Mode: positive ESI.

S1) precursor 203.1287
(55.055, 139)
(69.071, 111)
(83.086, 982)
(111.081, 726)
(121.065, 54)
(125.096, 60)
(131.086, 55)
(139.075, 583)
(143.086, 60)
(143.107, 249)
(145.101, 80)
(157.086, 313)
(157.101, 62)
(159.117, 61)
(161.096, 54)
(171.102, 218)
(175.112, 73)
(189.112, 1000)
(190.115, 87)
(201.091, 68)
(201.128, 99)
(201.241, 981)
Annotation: Likely formula C10H18O4 ([M+H]+, ion C10H19O4+). Estimated probability 0.92. Observed at 8.1 min.
Chance of each structure for C10H18O4 [M+H]+: 0.10 Dimethyl suberate, COC(=O)CCCCCCC(=O)OC; 0.90 other

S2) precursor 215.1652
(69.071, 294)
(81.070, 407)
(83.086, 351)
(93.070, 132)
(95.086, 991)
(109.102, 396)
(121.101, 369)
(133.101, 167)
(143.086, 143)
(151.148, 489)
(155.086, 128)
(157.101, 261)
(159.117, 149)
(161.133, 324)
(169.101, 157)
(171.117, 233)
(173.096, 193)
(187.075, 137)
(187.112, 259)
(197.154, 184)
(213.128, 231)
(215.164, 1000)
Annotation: Likely formula C12H22O3 ([M+H]+, ion C12H23O3+). Estimated probability 0.93. Observed at 8.1 min.

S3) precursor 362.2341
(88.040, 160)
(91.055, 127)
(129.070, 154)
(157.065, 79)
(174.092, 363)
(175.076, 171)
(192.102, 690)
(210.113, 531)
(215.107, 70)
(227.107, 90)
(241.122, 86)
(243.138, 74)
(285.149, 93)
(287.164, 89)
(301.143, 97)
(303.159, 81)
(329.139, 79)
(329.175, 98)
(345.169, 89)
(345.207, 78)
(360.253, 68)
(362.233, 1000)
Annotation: Ion formula C21H32NO4+; adduct and structure open. Estimated probability 0.96. Observed at 8.2 min.

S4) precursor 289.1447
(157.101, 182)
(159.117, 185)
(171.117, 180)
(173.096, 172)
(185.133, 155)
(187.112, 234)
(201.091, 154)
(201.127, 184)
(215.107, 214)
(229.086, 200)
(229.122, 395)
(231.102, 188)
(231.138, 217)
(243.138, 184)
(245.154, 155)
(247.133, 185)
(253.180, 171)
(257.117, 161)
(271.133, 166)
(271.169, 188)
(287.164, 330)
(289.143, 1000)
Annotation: Ion formula C17H21O4+; adduct and structure open. Estimated probability 0.99. Observed at 8.1 min.

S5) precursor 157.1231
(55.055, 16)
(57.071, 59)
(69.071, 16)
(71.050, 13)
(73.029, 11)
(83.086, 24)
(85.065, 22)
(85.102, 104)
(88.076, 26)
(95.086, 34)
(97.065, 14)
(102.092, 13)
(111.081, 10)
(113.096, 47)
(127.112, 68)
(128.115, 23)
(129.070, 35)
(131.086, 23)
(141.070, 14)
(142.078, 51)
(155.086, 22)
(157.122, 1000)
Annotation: Ion formula C9H17O2+; adduct and structure open. Estimated probability 1.00. Observed at 8.2 min.

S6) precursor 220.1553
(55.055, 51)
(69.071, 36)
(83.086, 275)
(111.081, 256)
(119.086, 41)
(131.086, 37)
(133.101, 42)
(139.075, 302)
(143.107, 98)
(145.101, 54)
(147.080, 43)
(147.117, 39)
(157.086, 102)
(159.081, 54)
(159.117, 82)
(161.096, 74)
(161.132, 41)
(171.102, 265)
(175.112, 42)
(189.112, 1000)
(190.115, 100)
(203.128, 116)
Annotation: Likely formula C10H18O4 ([M+NH4]+, ion C10H22NO4+). Likely class: Fatty Acyls. Estimated probability 0.94. Observed at 8.1 min.
Chance of each structure for C10H18O4 [M+NH4]+: 0.43 Dimethyl suberate, COC(=O)CCCCCCC(=O)OC; 0.04 COC(=O)CCCCCCCC(=O)O; 0.03 Sebacic acid, O=C(O)CCCCCCCCC(=O)O; 0.50 other

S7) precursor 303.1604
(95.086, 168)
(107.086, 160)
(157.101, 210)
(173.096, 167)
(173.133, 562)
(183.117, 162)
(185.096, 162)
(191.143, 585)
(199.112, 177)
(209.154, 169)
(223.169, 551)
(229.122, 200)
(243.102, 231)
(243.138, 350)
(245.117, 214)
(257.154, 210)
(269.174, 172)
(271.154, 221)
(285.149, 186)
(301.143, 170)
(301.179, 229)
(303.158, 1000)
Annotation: Ion formula C18H23O4+; adduct and structure open. Estimated probability 0.98. Observed at 8.1 min.

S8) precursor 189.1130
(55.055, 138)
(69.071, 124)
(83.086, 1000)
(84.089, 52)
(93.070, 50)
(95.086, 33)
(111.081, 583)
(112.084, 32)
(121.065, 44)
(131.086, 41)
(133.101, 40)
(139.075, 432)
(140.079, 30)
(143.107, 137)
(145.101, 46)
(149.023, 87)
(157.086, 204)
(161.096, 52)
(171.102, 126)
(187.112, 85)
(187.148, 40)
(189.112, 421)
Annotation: Ion formula C9H17O4+; adduct and structure open. May be an in-source fragment. Estimated probability 1.00. Observed at 8.1 min.

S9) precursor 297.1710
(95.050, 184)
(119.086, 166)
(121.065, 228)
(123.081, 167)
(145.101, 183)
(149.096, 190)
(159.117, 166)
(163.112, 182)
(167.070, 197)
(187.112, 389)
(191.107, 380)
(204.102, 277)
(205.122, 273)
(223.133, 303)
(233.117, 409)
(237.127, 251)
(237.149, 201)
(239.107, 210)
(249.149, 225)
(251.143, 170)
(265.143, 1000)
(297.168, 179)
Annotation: Likely formula C16H24O5 ([M+H]+, ion C16H25O5+). Estimated probability 0.83. Observed at 8.2 min.
Chance of each structure for C16H24O5 [M+H]+: 0.15 COC(=O)CCCCc1oc(CCC(=O)OC)c(C)c1C; 0.07 CCCCCc1oc(CCC(=O)OC)c(C(=O)OC)c1C; 0.04 methyl 5-[5-(5-methoxy-5-oxopentyl)furan-2-yl]pentanoate, COC(=O)CCCCc1ccc(CCCCC(=O)OC)o1; 0.03 7-O-Methylpseudomajucin, COC12CC34CC(=O)OC3(CC(O)C4C)C(C)(CO1)C2C; 0.71 other

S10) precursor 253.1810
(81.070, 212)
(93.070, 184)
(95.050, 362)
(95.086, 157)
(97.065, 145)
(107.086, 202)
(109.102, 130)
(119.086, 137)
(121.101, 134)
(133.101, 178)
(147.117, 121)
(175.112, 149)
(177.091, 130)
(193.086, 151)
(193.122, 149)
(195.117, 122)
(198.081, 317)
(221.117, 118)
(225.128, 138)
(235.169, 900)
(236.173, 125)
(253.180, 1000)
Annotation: Ion formula C15H25O3+; adduct and structure open. Estimated probability 1.00. Observed at 8.1 min.

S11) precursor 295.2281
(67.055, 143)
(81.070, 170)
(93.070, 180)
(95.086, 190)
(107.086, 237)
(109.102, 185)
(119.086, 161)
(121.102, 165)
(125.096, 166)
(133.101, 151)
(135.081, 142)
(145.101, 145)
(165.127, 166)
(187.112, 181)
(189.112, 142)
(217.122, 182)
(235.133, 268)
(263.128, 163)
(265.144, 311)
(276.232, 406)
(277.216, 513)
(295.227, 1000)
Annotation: Ion formula C18H31O3+; adduct and structure open. Estimated probability 1.00. Observed at 8.1 min.

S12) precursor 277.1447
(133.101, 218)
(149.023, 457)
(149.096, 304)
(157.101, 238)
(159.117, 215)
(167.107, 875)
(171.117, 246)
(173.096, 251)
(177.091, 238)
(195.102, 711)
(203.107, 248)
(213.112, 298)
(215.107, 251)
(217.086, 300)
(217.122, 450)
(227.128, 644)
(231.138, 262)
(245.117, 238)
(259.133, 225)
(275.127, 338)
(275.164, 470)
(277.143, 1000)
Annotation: Likely formula C16H20O4 ([M+H]+, ion C16H21O4+). Estimated probability 0.83. Observed at 8.1 min.

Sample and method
Listed for the study as a whole: Synechococcus, environmental samples
MS platform: Q Exactive HF-X
Preparation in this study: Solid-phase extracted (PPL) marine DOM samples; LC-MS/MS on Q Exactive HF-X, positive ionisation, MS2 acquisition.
Method: positive mode, MS2, Q Exactive HF-X
Title: DOM Interlab-LCMS 2021 - lab 18
